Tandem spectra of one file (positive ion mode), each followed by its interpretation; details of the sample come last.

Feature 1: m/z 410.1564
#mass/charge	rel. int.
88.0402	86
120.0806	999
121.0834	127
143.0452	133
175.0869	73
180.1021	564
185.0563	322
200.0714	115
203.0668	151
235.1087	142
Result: C18H24N3O8+; most likely C18H23N3O8 as [M+H]+. No structure assigned. Elutes at 3.2 min.
Annotated peaks: 88.0402: C3H6NO2+; 143.0452: C5H7N2O3+; 175.0869: C10H11N2O+; 185.0563: C7H9N2O4+; 203.0668: C7H11N2O5+; 235.1087: C12H15N2O3+
Chance of each structure for C18H23N3O8 [M+H]+: 23% COC(=O)C(Cc1ccccc1)NC(=O)C(CC(=O)O)NC(=O)C(N)CC(=O)O (in silico); 77% not listed

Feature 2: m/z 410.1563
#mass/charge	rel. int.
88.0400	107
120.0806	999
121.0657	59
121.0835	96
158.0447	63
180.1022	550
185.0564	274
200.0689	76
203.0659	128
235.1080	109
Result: C18H24N3O8+; most likely C18H23N3O8 as [M+H]+. No structure assigned. Elutes at 3.3 min.
Annotated peaks: 88.0400: C3H6NO2+; 121.0657: C8H9O+; 158.0447: C6H8NO4+; 185.0564: C7H9N2O4+; 203.0659: C7H11N2O5+; 235.1080: C12H15N2O3+
Chance of each structure for C18H23N3O8 [M+H]+: 23% COC(=O)C(Cc1ccccc1)NC(=O)C(CC(=O)O)NC(=O)C(N)CC(=O)O (in silico); 77% not listed

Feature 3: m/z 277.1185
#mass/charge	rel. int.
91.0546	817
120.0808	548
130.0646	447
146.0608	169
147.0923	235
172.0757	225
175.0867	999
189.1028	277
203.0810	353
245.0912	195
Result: Ion formula C14H17N2O4+; adduct and structure open. Class: Carboxylic acids and derivatives. Elutes at 3.5 min.
Annotated peaks: 91.0546: C7H7+; 130.0646: C9H8N+; 146.0608: C9H8NO+; 147.0923: C9H11N2+; 172.0757: C11H10NO+; 175.0867: C10H11N2O+; 189.1028: C11H13N2O+ loss of C3H4O3; 203.0810: C11H11N2O2+ loss of C3H6O2; 245.0912: C13H13N2O3+ loss of CH4O

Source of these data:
Source given for the study: food metagenome
Acquired on: maXis
Preparation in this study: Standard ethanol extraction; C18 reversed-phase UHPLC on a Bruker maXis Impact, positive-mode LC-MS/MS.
Study design: Untargeted metabolomics of diverse complex food samples, including condiments, sauces, spices and sweeteners, extracted with ethanol. The study is a survey of food chemistry with no designed group comparison.
Sample: method: C18 RP-UHPLC, positive mode, maXis Impact; extract: ethanol; material: zero calorie sweetener
Data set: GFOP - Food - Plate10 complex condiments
